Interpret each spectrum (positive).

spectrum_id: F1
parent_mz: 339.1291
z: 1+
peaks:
  303.107: 6  # C13H19O8+
  285.096: 7  # C13H17O7+
  231.050: 17
  213.040: 5
  199.096: 4  # C10H15O4+
  181.086: 6  # C10H13O3+
  166.050: 5
  159.029: 7  # C6H7O5+
  145.050: 19  # C6H9O4+
  129.018: 3
  128.042: 8
  127.039: 100  # C6H7O3+
  109.028: 34  # C6H5O2+
  106.022: 4
  105.018: 83  # C3H5O4+
  101.060: 14  # C5H9O2+
  99.044: 18  # C5H7O2+
  97.028: 33  # C5H5O2+
  87.008: 43  # C3H3O3+
  86.032: 5
  85.029: 95  # C4H5O2+
  81.034: 21  # C5H5O+
Result: C13H23O10+; most likely C13H22O10 as [M+H]+. No structure assigned. (p = 0.99). Elutes at 41 s.

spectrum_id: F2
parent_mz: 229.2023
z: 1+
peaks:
  229.202: 100  # C11H25N4O+ precursor
  217.032: 3
  213.179: 3
  212.176: 18  # C11H22N3O+
  172.145: 4
  166.050: 5
  165.042: 3
  156.122: 10
  155.118: 95  # C8H15N2O+
  129.139: 6  # C7H17N2+
  127.039: 6
  113.071: 21  # C5H9N2O+
  112.112: 15  # C7H14N+
  109.101: 3
  109.028: 5
  99.044: 3
  97.028: 7
  95.049: 2
  87.008: 4
  85.028: 5
  84.081: 4  # C5H10N+
  81.034: 6  # C5H5O+
Result: C11H25N4O+; most likely C11H24N4O as [M+H]+. No structure assigned. (p = 0.92). Elutes at 132 s.
Ranked candidates for C11H24N4O [M+H]+: N-(3-aminopropyl)-N'-(3-isocyanatopropyl)butane-1,4-diamine, NCCCNCCCCNCCCN=C=O 15% | NCCCNCCCCN1CCCNC1=O (in silico) 12% | O=C1NCCCNCCCCNCCCN1 (in silico) 3% | not listed 70%

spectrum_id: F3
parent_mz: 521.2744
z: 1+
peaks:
  521.275: 70  # C29H37N4O5+ precursor
  479.237: 38
  478.233: 88  # C27H32N3O5+
  465.221: 37
  464.218: 100  # C26H30N3O5+
  436.194: 9
  435.191: 23  # C25H27N2O5+
  434.179: 12
  433.176: 37  # C25H25N2O5+
  421.175: 11  # C24H25N2O5+
  395.159: 10  # C22H23N2O5+
  365.120: 14
  364.118: 46  # C21H18NO5+
  307.059: 35  # C18H11O5+
  295.096: 9  # C18H15O4+
  281.080: 9  # C17H13O4+
  265.049: 17  # C16H9O4+
  166.050: 9  # C8H8NO3+
  155.118: 8  # C8H15N2O+
  110.096: 18  # C7H12N+
  98.096: 36  # C6H12N+
  84.081: 81  # C5H10N+
Result: C29H37N4O5+; most likely C29H36N4O5 as [M+H]+. No structure assigned. (p = 0.93). Elutes at 129 s.

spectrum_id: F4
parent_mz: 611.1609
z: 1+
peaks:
  466.109: 3
  465.102: 10  # C21H21O12+
  447.092: 8  # C21H19O11+
  431.103: 3
  430.085: 5
  429.082: 14  # C21H17O10+
  412.083: 3
  411.071: 9
  339.051: 3
  331.073: 3
  330.069: 20
  329.065: 100  # C17H13O7+
  329.012: 3
  315.055: 4
  311.054: 5  # C17H11O6+
  304.053: 5
  303.049: 19  # C15H11O7+
  300.060: 3
  299.054: 9  # C16H11O6+
  166.052: 3
  129.056: 3
  85.029: 11  # C4H5O2+
Result: The ion is C27H31O16+. Likely class: Flavonoids. (p = 1.00). Elutes at 162 s.

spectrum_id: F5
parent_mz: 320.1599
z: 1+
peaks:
  320.160: 14  # C16H22N3O4+ precursor
  277.081: 10
  183.133: 13
  182.129: 100  # C9H16N3O+
  166.052: 16  # C11H6N2+•
  156.124: 5
  156.104: 5
  155.118: 39  # C8H15N2O+
  137.107: 25  # C8H13N2+
  127.039: 36  # C6H7O3+
  120.081: 24  # C8H10N+
  113.071: 8  # C5H9N2O+
  109.028: 20  # C6H5O2+
  108.082: 5
  101.060: 24  # C5H9O2+
  99.044: 11  # C5H7O2+
  97.028: 19  # C5H5O2+
  94.065: 8  # C6H8N+
  85.028: 20  # C4H5O2+
  84.081: 62  # C5H10N+
  82.065: 40  # C5H8N+
  81.034: 16  # C5H5O+
Result: Formula only (level 4): C16H21N3O4, [M+H]+. Elutes at 61 s.

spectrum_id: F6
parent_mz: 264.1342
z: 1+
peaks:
  264.134: 23  # C13H18N3O3+ precursor
  247.107: 17  # C13H15N2O3+
  230.081: 9
  221.092: 5  # C11H13N2O3+
  202.086: 8  # C12H12NO2+
  192.102: 4
  179.053: 6
  178.050: 57  # C9H8NO3+
  166.050: 53  # C8H8NO3+
  158.997: 4
  150.055: 5  # C8H8NO2+
  140.071: 37  # C7H10NO2+
  138.055: 6  # C7H8NO2+
  134.060: 9  # C8H8NO+
  125.071: 39  # C6H9N2O+
  110.060: 8  # C6H8NO+
  108.044: 5  # C6H6NO+
  100.095: 6
  100.039: 4
  99.092: 100  # C5H11N2+
  97.076: 14  # C5H9N2+
  82.065: 4
Result: C13H18N3O3+; most likely C13H17N3O3 as [M+H]+. No structure assigned. (p = 0.86). Elutes at 58 s.

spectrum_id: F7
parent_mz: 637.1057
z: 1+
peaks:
  411.080: 4
  393.063: 7
  369.067: 4
  351.055: 5  # C12H15O12+
  304.057: 7
  303.081: 21
  303.053: 43
  302.073: 78
  301.070: 100  # C16H13O6+
  301.038: 5
  288.059: 2
  287.053: 8
  286.050: 5
  285.039: 12  # C15H9O6+
  140.070: 10
  137.025: 3
  127.039: 17  # C6H7O3+
  109.029: 9  # C6H5O2+
  97.029: 6  # C5H5O2+
  85.029: 4  # C4H5O2+
  81.034: 6  # C5H5O+
Result: C27H25O18+; most likely C27H24O18 as [M+H]+. No structure assigned. Likely class: Flavonoids. (p = 0.92). Elutes at 152 s.

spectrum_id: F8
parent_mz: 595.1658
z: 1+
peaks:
  559.144: 36  # C27H27O13+
  541.133: 43  # C27H25O12+
  523.122: 41  # C27H23O11+
  481.113: 50  # C25H21O10+
  457.112: 43  # C23H21O10+
  439.102: 67
  427.102: 35  # C22H19O9+
  421.091: 43
  415.104: 34
  409.091: 100
  397.092: 82  # C21H17O8+
  391.089: 74
  379.081: 96
  367.080: 47  # C20H15O7+
  349.070: 42
  337.070: 73  # C19H13O6+
  325.070: 75  # C18H13O6+
  313.070: 47  # C17H13O6+
  307.059: 83  # C18H11O5+
  295.059: 77  # C17H11O5+
  151.039: 58
  137.025: 36
Result: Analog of Isoschaftoside (O=c1cc(-c2ccc(O)cc2)oc2c(C3OC(CO)C(O)C(O)C3O)c(O)c(C3OCC(O)C(O)C3O)c(O)c12); mass difference +30.0106, +CH2O. So [M+H]+ of C27H30O15. The formula is firmer than the structure. Elutes at 146 s.

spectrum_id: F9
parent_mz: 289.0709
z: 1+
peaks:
  289.074: 15
  271.064: 10
  268.013: 10
  261.079: 6
  259.065: 7
  237.912: 7
  231.069: 7
  214.018: 6
  166.051: 5
  165.043: 6
  163.039: 24  # C9H7O3+
  161.023: 7  # C9H5O3+
  152.043: 16
  151.039: 19  # C8H7O3+
  140.044: 9
  139.039: 100  # C7H7O3+
  136.049: 6
  135.044: 55  # C8H7O2+
  127.039: 39  # C6H7O3+
  123.044: 26  # C7H7O2+
  111.044: 14  # C6H7O2+
  84.961: 15
Result: C15H13O6+; most likely C15H12O6 as [M+H]+. No structure assigned. (p = 0.95). Elutes at 48 s.
Ranked candidates for C15H12O6 [M+H]+: 2-(2,6-dihydroxyphenyl)-5,7-dihydroxy-4H-chromen-3-one, O=C1Cc2c(O)cc(O)cc2OC1c1c(O)cccc1O 10% | 2-(3,4-dihydroxyphenyl)-4H-chromene-3,5,7-triol, OC1=C(c2ccc(O)c(O)c2)Oc2cc(O)cc(O)c2C1 5% | Oc1ccc2c(c1)OC1c3c(O)cc(O)cc3OC2C1O 5% | not listed 80%

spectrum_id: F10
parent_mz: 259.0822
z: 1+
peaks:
  259.082: 100  # C12H11N4O3+ precursor
  241.072: 1  # C12H9N4O2+
  234.088: 1
  233.075: 2
  232.072: 15  # C11H10N3O3+
  231.088: 1  # C11H11N4O2+
  216.078: 2  # C11H10N3O2+
  215.058: 1
  214.061: 2  # C11H8N3O2+
  190.098: 1
  189.085: 1
  188.082: 13  # C10H10N3O+
  178.050: 4  # C9H8NO3+
  177.007: 1
  170.071: 3  # C10H8N3+
  158.996: 2
  150.055: 1
  98.975: 1
Result: C12H11N4O3+; most likely C12H10N4O3 as [M+H]+. No structure assigned. Likely class: Pteridines and derivatives. (p = 0.95). Elutes at 116 s.
Ranked candidates for C12H10N4O3 [M+H]+: 8-methoxy-7-methyl-1H-benzo[g]pteridine-2,4-dione, COc1cc2nc3[nH]c(=O)[nH]c(=O)c3nc2cc1C 9% | 11-hydroxylumichrome, Cc1cc2nc3[nH]c(=O)[nH]c(=O)c3nc2cc1CO 7% | not listed 84%

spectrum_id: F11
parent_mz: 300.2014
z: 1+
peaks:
  284.183: 9
  283.175: 44  # C12H27O7+
  268.134: 3
  237.911: 2
  203.142: 3
  199.183: 8
  195.124: 4
  185.167: 7
  182.057: 3
  177.112: 21
  157.136: 10
  154.089: 9
  141.104: 4
  134.090: 3
  133.086: 62  # C6H13O3+
  126.056: 2
  116.071: 21
  111.045: 3
  108.082: 3
  89.060: 100  # C4H9O2+
  86.097: 28
  84.960: 3
Result: The ion is C12H30NO7+. Likely class: Organooxygen compounds. (p = 1.00). Elutes at 92 s.

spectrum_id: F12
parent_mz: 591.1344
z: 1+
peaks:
  445.077: 8  # C21H17O11+
  429.080: 5  # C21H17O10+
  428.069: 9
  427.066: 37  # C21H15O10+
  383.076: 6  # C20H15O8+
  381.060: 4  # C20H13O8+
  374.060: 4
  373.056: 24  # C18H13O9+
  355.082: 5  # C19H15O7+
  353.067: 5  # C19H13O7+
  353.029: 6
  337.071: 4  # C19H13O6+
  329.062: 5
  328.053: 21
  327.082: 4
  327.050: 100  # C17H11O7+
  325.071: 4
  313.070: 9  # C17H13O6+
  300.058: 19
  299.055: 98  # C16H11O6+
  287.055: 6  # C15H11O6+
  85.029: 19  # C4H5O2+
Result: C27H27O15+; most likely C27H26O15 as [M+H]+. No structure assigned. (p = 0.91). Elutes at 160 s.

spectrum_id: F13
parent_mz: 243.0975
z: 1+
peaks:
  226.071: 5  # C10H12NO5+
  198.007: 4
  194.045: 9  # C9H8NO4+
  189.036: 2
  167.053: 10
  166.050: 100  # C8H8NO3+
  139.059: 4
  138.055: 49  # C7H8NO2+
  123.044: 3
  122.060: 5  # C7H8NO+
  110.060: 15  # C6H8NO+
  95.049: 3
Result: C10H15N2O5+; most likely C10H11NO5 as [M+NH4]+. No structure assigned. (p = 0.98). Elutes at 113 s.
Ranked candidates for C10H11NO5 [M+NH4]+: HDMBOA, COc1ccc2c(c1)OC(O)C(=O)N2OC 19% | COC(=O)C(=O)Nc1cc(OC)ccc1O (in silico) 3% | not listed 78%

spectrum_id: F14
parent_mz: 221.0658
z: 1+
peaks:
  200.000: 6
  181.052: 8
  178.123: 31
  178.052: 5
  176.983: 7
  171.128: 3
  163.076: 9
  163.041: 22
  161.047: 3
  158.998: 2
  135.046: 10
  119.049: 30
  105.055: 28  # C4H9O3+
  103.076: 9  # C5H11O2+
  98.977: 5
  91.055: 8
  90.977: 22
  88.049: 5
  87.044: 100  # C4H7O2+
  84.961: 3
Result: The ion is C8H13O7+. This ion alone may not settle the call. (p = 0.95). Elutes at 83 s.

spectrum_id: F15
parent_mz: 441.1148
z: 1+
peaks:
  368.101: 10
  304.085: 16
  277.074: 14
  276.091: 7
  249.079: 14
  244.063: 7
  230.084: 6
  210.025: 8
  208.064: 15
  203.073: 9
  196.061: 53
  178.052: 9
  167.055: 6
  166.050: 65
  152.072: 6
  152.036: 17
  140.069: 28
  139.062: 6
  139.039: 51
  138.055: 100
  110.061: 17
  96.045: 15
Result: Not annotated. Elutes at 74 s.

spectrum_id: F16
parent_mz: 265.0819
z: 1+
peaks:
  265.082: 100  # C12H13N2O5+ precursor
  247.107: 2
  233.164: 2
  233.055: 2
  221.092: 6  # C11H13N2O3+
  204.102: 7
  178.049: 8  # C9H8NO3+
  177.054: 3  # C10H9O3+
  177.007: 2
  167.053: 5
  166.050: 56  # C8H8NO3+
  162.991: 2
  158.997: 2
  147.044: 3  # C9H7O2+
  140.070: 5  # C7H10NO2+
  138.055: 6  # C7H8NO2+
  125.071: 4  # C6H9N2O+
  110.060: 4  # C6H8NO+
  100.039: 6  # C4H6NO2+
  99.092: 12
  98.975: 2
  97.076: 3  # C5H9N2+
Result: C12H13N2O5+; most likely C12H12N2O5 as [M+H]+. No structure assigned. (p = 0.75). Elutes at 62 s.

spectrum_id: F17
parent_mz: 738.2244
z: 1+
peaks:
  530.129: 15  # C25H24NO12+
  476.119: 17  # C22H22NO11+
  430.113: 23  # C21H20NO9+
  414.090: 28
  413.086: 100  # C21H17O9+
  395.075: 44  # C21H15O8+
  394.092: 38  # C21H16NO7+
  368.077: 51  # C19H14NO7+
  339.049: 19  # C18H11O7+
  329.065: 46  # C17H13O7+
  327.050: 43  # C17H11O7+
  315.046: 32
  314.065: 55  # C16H12NO6+
  313.034: 20  # C16H9O7+
  311.055: 17  # C17H11O6+
  300.058: 15
  299.054: 73  # C16H11O6+
  287.054: 16  # C15H11O6+
  248.113: 33  # C10H18NO6+
  230.102: 22  # C10H16NO5+
  86.060: 52  # C4H8NO+
  85.028: 48  # C4H5O2+
Result: C33H40NO18+; most likely C33H39NO18 as [M+H]+. No structure assigned. Likely class: Flavonoids. (p = 0.90). Elutes at 145 s.

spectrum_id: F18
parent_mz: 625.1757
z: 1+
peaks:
  445.112: 29  # C22H21O10+
  428.105: 29
  427.102: 100  # C22H19O9+
  410.095: 18
  409.091: 60
  399.108: 8  # C21H19O8+
  381.097: 32  # C21H17O7+
  367.081: 13  # C20H15O7+
  365.066: 8
  353.108: 14  # C13H21O11+
  343.081: 22  # C18H15O7+
  341.064: 8  # C18H13O7+
  339.086: 17  # C19H15O6+
  337.070: 13  # C19H13O6+
  325.070: 13  # C18H13O6+
  314.074: 18
  313.070: 78  # C17H13O6+
  303.049: 13  # C15H11O7+
  301.074: 17
  301.038: 46
  273.039: 14  # C14H9O6+
  85.028: 11  # C4H5O2+
Result: The ion is C28H33O16+. Likely class: Flavonoids. (p = 1.00). Elutes at 150 s.

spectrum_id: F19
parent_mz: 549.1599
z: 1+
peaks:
  513.138: 64  # C26H25O11+
  496.132: 33
  495.128: 100  # C26H23O10+
  477.118: 40  # C26H21O9+
  469.112: 34  # C24H21O10+
  459.107: 40  # C26H19O8+
  451.102: 34  # C24H19O9+
  433.091: 28  # C24H17O8+
  427.102: 30  # C22H19O9+
  423.107: 48  # C23H19O8+
  409.091: 26
  405.097: 62  # C23H17O7+
  391.081: 27
  387.086: 37  # C23H15O6+
  379.081: 76
  377.018: 44
  375.086: 32
  349.070: 34
  337.070: 70  # C19H13O6+
  325.070: 28  # C18H13O6+
  307.059: 38  # C18H11O5+
  295.059: 25  # C17H11O5+
Result: C26H29O13+; most likely C26H28O13 as [M+H]+. No structure assigned. Likely class: Flavonoids. (p = 0.99). Elutes at 155 s.
Ranked candidates for C26H28O13 [M+H]+: CC1OC(c2c(O)c(C3OCC(O)C(O)C3O)c3oc(-c4ccc(O)cc4)cc(=O)c3c2O)C(O)C(O)C1O (in silico) 8% | CC1OC(c2c(O)c(C3OCC(O)C(O)C3O)c(O)c3c(=O)cc(-c4ccc(O)cc4)oc23)C(O)C(O)C1O (in silico) 4% | not listed 88%

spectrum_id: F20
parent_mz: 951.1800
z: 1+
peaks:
  489.090: 3
  488.087: 25
  487.084: 100  # C21H20NaO12+
  326.035: 2
  325.031: 13  # C15H10NaO7+
  324.023: 5
  185.042: 8  # C6H10NaO5+
Result: The ion is C42H40NaO24+. Likely class: Flavonoids. (p = 0.98). Elutes at 153 s.

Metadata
Species: Zea mays with Bacillus subtilis
Mass spectrometer: Q-Exactive
Preparation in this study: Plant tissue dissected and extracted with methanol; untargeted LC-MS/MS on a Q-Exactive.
Treatment: Bacillus subtilis inoculation
Extract: methanol
Material: corn plant tissue
Title: Corn-Bacillus Interaction V
